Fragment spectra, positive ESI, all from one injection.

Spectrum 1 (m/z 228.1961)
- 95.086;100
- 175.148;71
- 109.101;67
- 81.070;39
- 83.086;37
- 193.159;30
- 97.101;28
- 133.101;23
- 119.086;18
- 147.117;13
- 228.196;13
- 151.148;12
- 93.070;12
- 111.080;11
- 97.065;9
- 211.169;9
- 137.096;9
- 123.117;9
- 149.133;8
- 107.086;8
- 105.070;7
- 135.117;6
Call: Ion formula C13H26NO2+; adduct and structure open. Class: Fatty Acyls. Estimated probability 1.00. tR 562 s.
Assigned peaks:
  m/z 81.070 C6H9+
  m/z 83.086 C6H11+
  m/z 93.070 C7H9+
  m/z 95.086 C7H11+
  m/z 97.065 C6H9O+
  m/z 97.101 C7H13+
  m/z 105.070 C8H9+
  m/z 107.086 C8H11+
  m/z 109.101 C8H13+
  m/z 111.080 C7H11O+
  m/z 119.086 C9H11+
  m/z 123.117 C9H15+
  m/z 133.101 C10H13+ (loss of C3H13NO2)
  m/z 135.117 C10H15+ (loss of C3H11NO2)
  m/z 147.117 C11H15+ (loss of C2H11NO2)
  m/z 149.133 C11H17+ (loss of C2H9NO2)
  m/z 151.148 C11H19+ (loss of C2H7NO2)
  m/z 175.148 C13H19+ (loss of 2 H2O + NH3)
  m/z 193.159 C13H21O+ (loss of H2O + NH3)
  m/z 211.169 C13H23O2+ (loss of NH3)
  m/z 228.196 precursor

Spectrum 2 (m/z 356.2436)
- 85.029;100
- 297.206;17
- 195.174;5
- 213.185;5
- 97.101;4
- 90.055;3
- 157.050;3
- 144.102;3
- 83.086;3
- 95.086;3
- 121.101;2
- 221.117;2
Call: acylcarnitine; CAR 12:2;O; C19H33NO5; [M+H]+. tR 562 s.
Assigned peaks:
  m/z 85.029 C4H5O2+
  m/z 195.174 C13H23O+
  m/z 213.185 C13H25O2+
  m/z 297.206 C17H29O4+ (loss of C2H5NO)

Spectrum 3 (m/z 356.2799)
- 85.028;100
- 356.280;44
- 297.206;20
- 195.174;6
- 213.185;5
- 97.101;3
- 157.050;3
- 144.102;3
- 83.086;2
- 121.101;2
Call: CAR 13:1, C20H37NO4, [M+H]+; acylcarnitine by its class-specific fragments. tR 563 s.
Assigned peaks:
  m/z 85.028 C4H5O2+
  m/z 195.174 C13H23O+
  m/z 213.185 C13H25O2+
  m/z 297.206 C17H29O4+ (loss of C3H9N)
  m/z 356.280 precursor

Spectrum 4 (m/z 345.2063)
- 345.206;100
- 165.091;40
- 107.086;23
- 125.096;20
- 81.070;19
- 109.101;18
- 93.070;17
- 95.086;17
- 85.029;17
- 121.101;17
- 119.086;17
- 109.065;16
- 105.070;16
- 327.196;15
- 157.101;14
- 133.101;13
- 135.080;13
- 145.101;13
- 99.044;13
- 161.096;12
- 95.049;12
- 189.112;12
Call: Ion formula C21H29O4+; adduct and structure open. Estimated probability 1.00. tR 565 s.
Assigned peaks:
  m/z 81.070 C6H9+
  m/z 85.029 C4H5O2+
  m/z 93.070 C7H9+
  m/z 95.049 C6H7O+
  m/z 95.086 C7H11+
  m/z 99.044 C5H7O2+
  m/z 105.070 C8H9+
  m/z 107.086 C8H11+
  m/z 109.065 C7H9O+
  m/z 109.101 C8H13+
  m/z 119.086 C9H11+
  m/z 121.101 C9H13+
  m/z 125.096 C8H13O+
  m/z 133.101 C10H13+
  m/z 135.080 C9H11O+
  m/z 145.101 C11H13+
  m/z 157.101 C12H13+
  m/z 161.096 C11H13O+
  m/z 165.091 C10H13O2+
  m/z 189.112 C9H17O4+
  m/z 327.196 C21H27O3+ (loss of H2O)
  m/z 345.206 precursor

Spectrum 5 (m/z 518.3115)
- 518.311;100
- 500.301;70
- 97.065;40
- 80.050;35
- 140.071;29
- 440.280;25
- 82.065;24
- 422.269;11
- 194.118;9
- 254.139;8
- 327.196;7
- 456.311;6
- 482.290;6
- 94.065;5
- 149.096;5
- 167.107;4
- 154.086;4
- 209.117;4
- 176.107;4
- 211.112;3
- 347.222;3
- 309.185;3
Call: Ion formula C29H44NO7+; adduct and structure open. Estimated probability 0.98. tR 567 s.
Assigned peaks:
  m/z 80.050 C5H6N+
  m/z 82.065 C5H8N+
  m/z 94.065 C6H8N+
  m/z 97.065 C6H9O+
  m/z 140.071 C7H10NO2+
  m/z 149.096 C10H13O+
  m/z 154.086 C8H12NO2+
  m/z 167.107 C10H15O2+
  m/z 176.107 C11H14NO+
  m/z 194.118 C11H16NO2+
  m/z 209.117 C12H17O3+
  m/z 211.112 C15H15O+
  m/z 254.139 C13H20NO4+
  m/z 327.196 C21H27O3+
  m/z 347.222 C21H31O4+
  m/z 422.269 C27H36NO3+ (loss of C2H8O4)
  m/z 440.280 C27H38NO4+ (loss of C2H6O3)
  m/z 456.311 C28H42NO4+ (loss of CH2O3)
  m/z 482.290 C29H40NO5+ (loss of 2 H2O)
  m/z 500.301 C29H42NO6+ (loss of H2O)
  m/z 518.311 precursor

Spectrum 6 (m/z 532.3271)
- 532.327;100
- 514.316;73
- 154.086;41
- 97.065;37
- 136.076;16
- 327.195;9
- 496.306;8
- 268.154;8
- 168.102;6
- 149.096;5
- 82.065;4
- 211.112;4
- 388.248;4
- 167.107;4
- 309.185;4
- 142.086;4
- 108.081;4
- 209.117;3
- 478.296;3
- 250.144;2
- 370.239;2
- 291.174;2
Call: Ion C30H46NO7+, likely [M+H]+ of C30H45NO7; structure open. Estimated probability 0.85. tR 568 s.
Assigned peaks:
  m/z 82.065 C5H8N+
  m/z 97.065 C6H9O+
  m/z 108.081 C7H10N+
  m/z 136.076 C8H10NO+
  m/z 142.086 C7H12NO2+
  m/z 149.096 C10H13O+
  m/z 154.086 C8H12NO2+
  m/z 167.107 C10H15O2+
  m/z 168.102 C9H14NO2+
  m/z 209.117 C12H17O3+
  m/z 211.112 C15H15O+
  m/z 268.154 C14H22NO4+
  m/z 309.185 C21H25O2+
  m/z 327.195 C21H27O3+
  m/z 388.248 C23H34NO4+
  m/z 496.306 C30H42NO5+ (loss of 2 H2O)
  m/z 514.316 C30H44NO6+ (loss of H2O)
  m/z 532.327 precursor

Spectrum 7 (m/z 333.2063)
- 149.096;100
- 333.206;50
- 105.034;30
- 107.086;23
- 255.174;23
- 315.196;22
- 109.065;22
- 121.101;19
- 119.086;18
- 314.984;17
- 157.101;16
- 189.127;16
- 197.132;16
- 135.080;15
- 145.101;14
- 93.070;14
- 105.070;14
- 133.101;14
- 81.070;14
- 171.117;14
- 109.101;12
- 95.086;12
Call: Ion formula C20H29O4+; adduct and structure open. Estimated probability 1.00. tR 570 s.
Assigned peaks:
  m/z 81.070 C6H9+
  m/z 93.070 C7H9+
  m/z 95.086 C7H11+
  m/z 105.034 C7H5O+
  m/z 105.070 C8H9+
  m/z 107.086 C8H11+
  m/z 109.065 C7H9O+
  m/z 109.101 C8H13+
  m/z 119.086 C9H11+
  m/z 121.101 C9H13+
  m/z 133.101 C10H13+
  m/z 135.080 C9H11O+
  m/z 145.101 C11H13+
  m/z 149.096 C10H13O+
  m/z 157.101 C12H13+
  m/z 171.117 C13H15+
  m/z 189.127 C13H17O+
  m/z 197.132 C15H17+
  m/z 255.174 C18H23O+ (loss of C2H6O3)
  m/z 315.196 C20H27O3+ (loss of H2O)
  m/z 333.206 precursor

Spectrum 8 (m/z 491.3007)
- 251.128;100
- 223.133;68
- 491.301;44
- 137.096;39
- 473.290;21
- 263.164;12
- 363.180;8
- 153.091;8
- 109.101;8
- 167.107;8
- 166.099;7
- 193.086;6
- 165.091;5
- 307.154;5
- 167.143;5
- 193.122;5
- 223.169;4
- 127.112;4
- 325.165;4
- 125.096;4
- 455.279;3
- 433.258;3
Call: Ion formula C28H43O7+; adduct and structure open. Estimated probability 1.00. tR 570 s.
Assigned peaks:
  m/z 109.101 C8H13+
  m/z 127.112 C8H15O+
  m/z 137.096 C9H13O+
  m/z 153.091 C9H13O2+
  m/z 165.091 C10H13O2+
  m/z 167.107 C10H15O2+
  m/z 167.143 C11H19O+
  m/z 193.086 C11H13O3+
  m/z 193.122 C12H17O2+
  m/z 223.133 C13H19O3+
  m/z 223.169 C14H23O2+
  m/z 251.128 C14H19O4+
  m/z 263.164 C16H23O3+
  m/z 307.154 C17H23O5+
  m/z 325.165 C17H25O6+
  m/z 363.180 C20H27O6+
  m/z 473.290 C28H41O6+ (loss of H2O)
  m/z 491.301 precursor

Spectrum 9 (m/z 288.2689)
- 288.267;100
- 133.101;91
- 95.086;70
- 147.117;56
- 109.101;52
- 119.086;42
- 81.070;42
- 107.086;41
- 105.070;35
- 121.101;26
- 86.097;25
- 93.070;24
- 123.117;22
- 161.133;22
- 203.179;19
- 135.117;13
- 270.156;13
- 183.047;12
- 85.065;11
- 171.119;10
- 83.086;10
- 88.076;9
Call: Ion formula C20H34N+; adduct and structure open. Estimated probability 0.98. tR 574 s.
Assigned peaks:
  m/z 81.070 C6H9+
  m/z 83.086 C6H11+
  m/z 86.097 C5H12N+
  m/z 93.070 C7H9+
  m/z 95.086 C7H11+
  m/z 105.070 C8H9+
  m/z 107.086 C8H11+
  m/z 109.101 C8H13+
  m/z 119.086 C9H11+
  m/z 121.101 C9H13+
  m/z 123.117 C9H15+
  m/z 133.101 C10H13+
  m/z 135.117 C10H15+
  m/z 147.117 C11H15+
  m/z 161.133 C12H17+
  m/z 203.179 C15H23+ (loss of C5H11N)
  m/z 288.267 precursor

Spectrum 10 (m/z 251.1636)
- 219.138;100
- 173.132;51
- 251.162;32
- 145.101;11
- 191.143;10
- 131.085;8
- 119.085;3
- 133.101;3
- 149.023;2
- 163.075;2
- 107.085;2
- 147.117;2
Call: Ion C15H23O3+, likely [M+H]+ of C15H22O3; structure open. Estimated probability 0.96. tR 576 s.
Structure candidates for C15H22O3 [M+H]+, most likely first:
  C=C1C2CCC(C)(C)C1CCC(=O)C2C(=O)OC (0.06)
  3-(2-adamantyl)-2-(methoxymethyl)prop-2-enoic acid, COCC(=CC1C2CC3CC(C2)CC1C3)C(=O)O (0.04)
  not listed (0.90)
Assigned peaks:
  m/z 131.085 C10H11+
  m/z 145.101 C11H13+
  m/z 173.132 C13H17+ (loss of C2H6O3)
  m/z 191.143 C13H19O+ (loss of C2H4O2)
  m/z 219.138 C14H19O2+ (loss of CH4O)
  m/z 251.162 precursor

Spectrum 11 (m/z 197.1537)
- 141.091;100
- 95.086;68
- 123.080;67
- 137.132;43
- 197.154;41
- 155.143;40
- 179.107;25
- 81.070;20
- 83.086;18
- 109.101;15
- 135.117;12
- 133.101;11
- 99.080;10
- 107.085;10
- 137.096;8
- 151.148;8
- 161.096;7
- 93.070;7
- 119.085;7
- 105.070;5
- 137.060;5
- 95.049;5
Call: Ion formula C12H21O2+; adduct and structure open. Estimated probability 1.00. tR 577 s.
Assigned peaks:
  m/z 81.070 C6H9+
  m/z 83.086 C6H11+
  m/z 93.070 C7H9+
  m/z 95.049 C6H7O+
  m/z 95.086 C7H11+
  m/z 99.080 C6H11O+ (loss of C6H10O)
  m/z 105.070 C8H9+ (loss of C4H12O2)
  m/z 107.085 C8H11+ (loss of C4H10O2)
  m/z 109.101 C8H13+ (loss of C4H8O2)
  m/z 119.085 C9H11+ (loss of C3H10O2)
  m/z 123.080 C8H11O+ (loss of C4H10O)
  m/z 133.101 C10H13+ (loss of C2H8O2)
  m/z 135.117 C10H15+ (loss of C2H6O2)
  m/z 137.096 C9H13O+ (loss of C3H8O)
  m/z 137.132 C10H17+ (loss of C2H4O2)
  m/z 141.091 C8H13O2+ (loss of C4H8)
  m/z 151.148 C11H19+ (loss of CH2O2)
  m/z 155.143 C10H19O+ (loss of C2H2O)
  m/z 197.154 precursor

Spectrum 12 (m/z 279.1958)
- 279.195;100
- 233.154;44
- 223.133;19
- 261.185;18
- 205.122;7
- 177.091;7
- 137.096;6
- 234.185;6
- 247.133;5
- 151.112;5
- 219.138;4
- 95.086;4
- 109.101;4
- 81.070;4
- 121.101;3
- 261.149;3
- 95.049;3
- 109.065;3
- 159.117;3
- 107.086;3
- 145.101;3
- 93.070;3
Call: Ion formula C17H27O3+; adduct and structure open. Estimated probability 0.99. tR 577 s.
Assigned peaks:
  m/z 81.070 C6H9+
  m/z 93.070 C7H9+
  m/z 95.049 C6H7O+
  m/z 95.086 C7H11+
  m/z 107.086 C8H11+
  m/z 109.065 C7H9O+
  m/z 109.101 C8H13+
  m/z 121.101 C9H13+
  m/z 137.096 C9H13O+
  m/z 145.101 C11H13+
  m/z 151.112 C10H15O+
  m/z 159.117 C12H15+
  m/z 177.091 C11H13O2+
  m/z 205.122 C13H17O2+ (loss of C4H10O)
  m/z 219.138 C14H19O2+ (loss of C3H8O)
  m/z 223.133 C13H19O3+ (loss of C4H8)
  m/z 233.154 C15H21O2+ (loss of C2H6O)
  m/z 261.185 C17H25O2+ (loss of H2O)
  m/z 279.195 precursor

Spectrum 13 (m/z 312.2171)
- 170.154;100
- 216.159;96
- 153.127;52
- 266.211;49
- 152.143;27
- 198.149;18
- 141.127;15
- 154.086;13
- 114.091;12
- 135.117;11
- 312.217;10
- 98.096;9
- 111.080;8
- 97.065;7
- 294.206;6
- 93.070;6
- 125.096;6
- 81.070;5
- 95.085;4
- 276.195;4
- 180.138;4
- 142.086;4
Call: Ion formula C17H30NO4+; adduct and structure open. Class: Carboxylic acids and derivatives. Estimated probability 1.00. tR 578 s.
Assigned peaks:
  m/z 81.070 C6H9+
  m/z 93.070 C7H9+
  m/z 95.085 C7H11+
  m/z 97.065 C6H9O+
  m/z 98.096 C6H12N+
  m/z 111.080 C7H11O+
  m/z 114.091 C6H12NO+
  m/z 125.096 C8H13O+
  m/z 135.117 C10H15+
  m/z 141.127 C9H17O+
  m/z 152.143 C10H18N+
  m/z 153.127 C10H17O+
  m/z 154.086 C8H12NO2+
  m/z 170.154 C10H20NO+
  m/z 198.149 C11H20NO2+
  m/z 216.159 C11H22NO3+ (loss of C6H8O)
  m/z 266.211 C16H28NO2+ (loss of CH2O2)
  m/z 276.195 C17H26NO2+ (loss of 2 H2O)
  m/z 294.206 C17H28NO3+ (loss of H2O)
  m/z 312.217 precursor

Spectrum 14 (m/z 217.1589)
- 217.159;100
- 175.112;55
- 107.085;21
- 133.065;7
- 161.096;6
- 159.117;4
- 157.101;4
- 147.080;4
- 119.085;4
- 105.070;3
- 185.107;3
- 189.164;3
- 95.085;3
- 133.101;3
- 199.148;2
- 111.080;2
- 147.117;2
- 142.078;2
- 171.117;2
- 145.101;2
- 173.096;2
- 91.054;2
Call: Ion formula C15H21O+; adduct and structure open. Estimated probability 1.00. tR 578 s.
Assigned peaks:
  m/z 95.085 C7H11+
  m/z 105.070 C8H9+
  m/z 107.085 C8H11+
  m/z 111.080 C7H11O+
  m/z 119.085 C9H11+ (loss of C6H10O)
  m/z 133.065 C9H9O+ (loss of C6H12)
  m/z 133.101 C10H13+ (loss of C5H8O)
  m/z 147.080 C10H11O+ (loss of C5H10)
  m/z 147.117 C11H15+ (loss of C4H6O)
  m/z 157.101 C12H13+ (loss of C3H8O)
  m/z 159.117 C12H15+ (loss of C3H6O)
  m/z 161.096 C11H13O+ (loss of C4H8)
  m/z 171.117 C13H15+ (loss of C2H6O)
  m/z 175.112 C12H15O+ (loss of C3H6)
  m/z 189.164 C14H21+ (loss of CO)
  m/z 199.148 C15H19+ (loss of H2O)
  m/z 217.159 precursor

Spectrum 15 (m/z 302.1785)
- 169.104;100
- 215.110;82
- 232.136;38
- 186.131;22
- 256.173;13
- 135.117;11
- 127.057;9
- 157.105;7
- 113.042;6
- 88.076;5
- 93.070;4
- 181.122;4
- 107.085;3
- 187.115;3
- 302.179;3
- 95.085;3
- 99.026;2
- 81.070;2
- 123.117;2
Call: Ion C15H28NO3S+, likely [M+H]+ of C15H27NO3S; structure open. Class: Carboxylic acids and derivatives. Estimated probability 0.96. tR 578 s.
Assigned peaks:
  m/z 88.076 C4H10NO+
  m/z 93.070 C7H9+
  m/z 113.042 C6H9S+
  m/z 127.057 C7H11S+
  m/z 135.117 C10H15+
  m/z 157.105 C9H17S+
  m/z 169.104 C10H17S+
  m/z 186.131 C10H20NS+
  m/z 215.110 C11H19O2S+ (loss of C4H9NO)
  m/z 232.136 C11H22NO2S+ (loss of C4H6O)
  m/z 256.173 C14H26NOS+ (loss of CH2O2)
  m/z 302.179 precursor

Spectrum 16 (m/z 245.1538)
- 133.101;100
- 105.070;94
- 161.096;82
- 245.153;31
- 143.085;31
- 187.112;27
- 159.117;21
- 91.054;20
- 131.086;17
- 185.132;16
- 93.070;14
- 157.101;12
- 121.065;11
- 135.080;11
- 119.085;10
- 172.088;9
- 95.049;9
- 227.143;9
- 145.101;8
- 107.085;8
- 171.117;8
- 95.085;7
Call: Ion formula C16H21O2+; adduct and structure open. Estimated probability 1.00. tR 579 s.
Assigned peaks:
  m/z 91.054 C7H7+
  m/z 93.070 C7H9+
  m/z 95.049 C6H7O+
  m/z 95.085 C7H11+
  m/z 105.070 C8H9+
  m/z 107.085 C8H11+
  m/z 119.085 C9H11+
  m/z 121.065 C8H9O+
  m/z 131.086 C10H11+
  m/z 133.101 C10H13+
  m/z 135.080 C9H11O+
  m/z 143.085 C11H11+
  m/z 145.101 C11H13+
  m/z 157.101 C12H13+ (loss of C4H8O2)
  m/z 159.117 C12H15+ (loss of C4H6O2)
  m/z 161.096 C11H13O+ (loss of C5H8O)
  m/z 171.117 C13H15+ (loss of C3H6O2)
  m/z 185.132 C14H17+ (loss of C2H4O2)
  m/z 187.112 C13H15O+ (loss of C3H6O)
  m/z 227.143 C16H19O+ (loss of H2O)
  m/z 245.153 precursor

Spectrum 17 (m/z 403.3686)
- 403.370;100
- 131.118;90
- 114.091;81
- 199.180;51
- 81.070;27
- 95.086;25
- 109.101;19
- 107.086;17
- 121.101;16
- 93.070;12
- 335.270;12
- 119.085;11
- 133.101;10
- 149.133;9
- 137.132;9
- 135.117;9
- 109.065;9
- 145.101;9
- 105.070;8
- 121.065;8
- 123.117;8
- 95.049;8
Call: Ion C26H47N2O+, likely [M+H]+ of C26H46N2O; structure open. Estimated probability 0.95. tR 580 s.
Structure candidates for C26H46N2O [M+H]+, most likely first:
  CC(=O)NCCCCN(CC=C(C)C)CC=C(C)CCC=C(C)CCC=C(C)C (in silico) (0.16)
  not listed (0.84)
Assigned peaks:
  m/z 81.070 C6H9+
  m/z 93.070 C7H9+
  m/z 95.049 C6H7O+
  m/z 95.086 C7H11+
  m/z 105.070 C8H9+
  m/z 107.086 C8H11+
  m/z 109.065 C7H9O+
  m/z 109.101 C8H13+
  m/z 114.091 C6H12NO+
  m/z 119.085 C9H11+
  m/z 121.065 C8H9O+
  m/z 121.101 C9H13+
  m/z 123.117 C9H15+
  m/z 131.118 C6H15N2O+
  m/z 133.101 C10H13+
  m/z 135.117 C10H15+
  m/z 137.132 C10H17+
  m/z 145.101 C11H13+
  m/z 149.133 C11H17+
  m/z 199.180 C11H23N2O+
  m/z 403.370 precursor

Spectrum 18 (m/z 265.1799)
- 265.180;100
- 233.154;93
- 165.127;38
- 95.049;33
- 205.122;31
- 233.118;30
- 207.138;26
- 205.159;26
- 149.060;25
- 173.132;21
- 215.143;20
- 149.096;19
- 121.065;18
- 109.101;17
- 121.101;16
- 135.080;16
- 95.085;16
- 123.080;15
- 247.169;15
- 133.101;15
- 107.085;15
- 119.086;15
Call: Ion C16H25O3+, likely [M+H]+ of C16H24O3; structure open. Estimated probability 0.86. tR 580 s.
Assigned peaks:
  m/z 95.049 C6H7O+
  m/z 95.085 C7H11+
  m/z 107.085 C8H11+
  m/z 109.101 C8H13+
  m/z 119.086 C9H11+
  m/z 121.065 C8H9O+
  m/z 121.101 C9H13+
  m/z 123.080 C8H11O+
  m/z 133.101 C10H13+
  m/z 135.080 C9H11O+
  m/z 149.060 C9H9O2+
  m/z 149.096 C10H13O+
  m/z 165.127 C11H17O+
  m/z 173.132 C13H17+ (loss of C3H8O3)
  m/z 205.122 C13H17O2+ (loss of C3H8O)
  m/z 205.159 C14H21O+ (loss of C2H4O2)
  m/z 207.138 C13H19O2+ (loss of C3H6O)
  m/z 215.143 C15H19O+ (loss of CH6O2)
  m/z 233.154 C15H21O2+ (loss of CH4O)
  m/z 247.169 C16H23O2+ (loss of H2O)
  m/z 265.180 precursor

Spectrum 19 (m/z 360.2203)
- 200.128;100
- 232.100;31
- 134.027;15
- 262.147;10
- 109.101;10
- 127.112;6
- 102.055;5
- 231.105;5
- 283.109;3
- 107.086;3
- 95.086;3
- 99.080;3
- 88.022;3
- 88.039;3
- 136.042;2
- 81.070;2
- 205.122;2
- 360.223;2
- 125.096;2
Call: Best ion formula, uncertain: C18H34NO4S+. Estimated probability 0.67. tR 581 s.
Assigned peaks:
  m/z 102.055 C4H8NO2+
  m/z 109.101 C8H13+
  m/z 127.112 C8H15O+
  m/z 134.027 C4H8NO2S+
  m/z 200.128 C10H18NO3+
  m/z 231.105 C11H19O3S+
  m/z 232.100 C10H18NO3S+
  m/z 262.147 C12H24NO3S+ (loss of C6H10O)
  m/z 360.223 precursor

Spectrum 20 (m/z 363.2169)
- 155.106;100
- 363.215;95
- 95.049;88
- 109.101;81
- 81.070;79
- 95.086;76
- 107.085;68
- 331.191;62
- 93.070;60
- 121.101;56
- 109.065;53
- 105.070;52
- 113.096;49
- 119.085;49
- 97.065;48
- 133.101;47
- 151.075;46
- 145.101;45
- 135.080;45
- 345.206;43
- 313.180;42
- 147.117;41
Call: Ion formula C21H31O5+; adduct and structure open. Estimated probability 1.00. tR 582 s.
Assigned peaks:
  m/z 81.070 C6H9+
  m/z 93.070 C7H9+
  m/z 95.049 C6H7O+
  m/z 95.086 C7H11+
  m/z 97.065 C6H9O+
  m/z 105.070 C8H9+
  m/z 107.085 C8H11+
  m/z 109.065 C7H9O+
  m/z 109.101 C8H13+
  m/z 113.096 C7H13O+
  m/z 119.085 C9H11+
  m/z 121.101 C9H13+
  m/z 133.101 C10H13+
  m/z 135.080 C9H11O+
  m/z 145.101 C11H13+
  m/z 147.117 C11H15+
  m/z 151.075 C9H11O2+
  m/z 155.106 C9H15O2+
  m/z 313.180 C20H25O3+ (loss of CH6O2)
  m/z 331.191 C20H27O4+ (loss of CH4O)
  m/z 345.206 C21H29O4+ (loss of H2O)
  m/z 363.215 precursor

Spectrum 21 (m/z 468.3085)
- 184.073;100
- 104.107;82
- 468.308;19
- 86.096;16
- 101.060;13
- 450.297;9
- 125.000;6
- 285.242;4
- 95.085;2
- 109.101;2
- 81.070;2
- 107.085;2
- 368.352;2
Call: [M+H]+ of LPC 14:0, C22H46NO7P (rule-based lipid annotation). tR 582 s.
Assigned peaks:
  m/z 86.096 C5H12N+
  m/z 101.060 C5H9O2+
  m/z 104.107 C5H14NO+
  m/z 125.000 C2H6O4P+
  m/z 184.073 C5H15NO4P+
  m/z 450.297 C22H45NO6P+ (loss of H2O)
  m/z 468.308 precursor

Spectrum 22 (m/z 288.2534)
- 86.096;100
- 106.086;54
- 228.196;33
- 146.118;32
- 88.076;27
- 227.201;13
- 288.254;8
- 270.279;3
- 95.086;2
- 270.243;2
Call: Ion formula C16H34NO3+; adduct and structure open. Estimated probability 1.00. tR 584 s.
Assigned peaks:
  m/z 86.096 C5H12N+
  m/z 88.076 C4H10NO+
  m/z 106.086 C4H12NO2+
  m/z 146.118 C7H16NO2+
  m/z 227.201 C14H27O2+ (loss of C2H7NO)
  m/z 228.196 C13H26NO2+ (loss of C3H8O)
  m/z 288.254 precursor

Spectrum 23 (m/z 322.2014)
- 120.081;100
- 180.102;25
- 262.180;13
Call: Ion C18H28NO4+, likely [M+H]+ of C18H27NO4; structure open. Class: Carboxylic acids and derivatives. Estimated probability 0.99. tR 584 s.
Structure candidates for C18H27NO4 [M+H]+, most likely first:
  CCCCCC(O)CC(=O)NC(Cc1ccccc1)C(=O)OC (in silico) (0.11)
  not listed (0.89)
Assigned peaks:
  m/z 120.081 C8H10N+
  m/z 180.102 C10H14NO2+
  m/z 262.180 C16H24NO2+ (loss of C2H4O2)

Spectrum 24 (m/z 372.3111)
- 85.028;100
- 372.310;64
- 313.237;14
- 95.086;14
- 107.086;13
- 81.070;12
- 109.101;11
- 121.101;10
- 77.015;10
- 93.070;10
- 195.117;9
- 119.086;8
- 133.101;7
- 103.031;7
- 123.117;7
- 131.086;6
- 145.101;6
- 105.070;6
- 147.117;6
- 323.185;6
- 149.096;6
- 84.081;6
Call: Ion formula C21H42NO4+; adduct and structure open. Estimated probability 0.97. tR 584 s.
Assigned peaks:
  m/z 81.070 C6H9+
  m/z 84.081 C5H10N+
  m/z 85.028 C4H5O2+
  m/z 93.070 C7H9+
  m/z 95.086 C7H11+
  m/z 105.070 C8H9+
  m/z 107.086 C8H11+
  m/z 109.101 C8H13+
  m/z 119.086 C9H11+
  m/z 121.101 C9H13+
  m/z 123.117 C9H15+
  m/z 131.086 C10H11+
  m/z 133.101 C10H13+
  m/z 145.101 C11H13+
  m/z 147.117 C11H15+
  m/z 149.096 C10H13O+
  m/z 313.237 C18H33O4+ (loss of C3H9N)
  m/z 372.310 precursor

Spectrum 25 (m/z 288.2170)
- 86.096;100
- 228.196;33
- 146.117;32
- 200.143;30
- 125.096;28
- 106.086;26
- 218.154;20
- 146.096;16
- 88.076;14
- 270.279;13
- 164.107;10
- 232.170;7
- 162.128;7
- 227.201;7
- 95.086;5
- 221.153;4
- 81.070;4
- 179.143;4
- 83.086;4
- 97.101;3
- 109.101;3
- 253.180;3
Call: Ion formula C15H30NO4+; adduct and structure open. Estimated probability 0.95. tR 585 s.
Assigned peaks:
  m/z 81.070 C6H9+
  m/z 86.096 C5H12N+
  m/z 88.076 C4H10NO+
  m/z 95.086 C7H11+
  m/z 106.086 C4H12NO2+
  m/z 125.096 C8H13O+
  m/z 146.096 C10H12N+
  m/z 146.117 C7H16NO2+
  m/z 179.143 C12H19O+
  m/z 200.143 C14H18N+ (loss of CH12O4)
  m/z 218.154 C14H20NO+ (loss of CH10O3)
  m/z 221.153 C14H21O2+ (loss of CH9NO2)
  m/z 227.201 C14H27O2+ (loss of CH3NO2)
  m/z 228.196 C13H26NO2+ (loss of C2H4O2)

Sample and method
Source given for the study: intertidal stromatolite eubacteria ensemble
Instrument: Q Exactive
Study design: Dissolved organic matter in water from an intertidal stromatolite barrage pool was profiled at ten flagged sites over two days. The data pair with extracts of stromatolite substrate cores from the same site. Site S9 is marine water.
Material: pool water (dissolved organic matter)
Setting: marine water
Extract: methanol (100%)
Site: S9
Method: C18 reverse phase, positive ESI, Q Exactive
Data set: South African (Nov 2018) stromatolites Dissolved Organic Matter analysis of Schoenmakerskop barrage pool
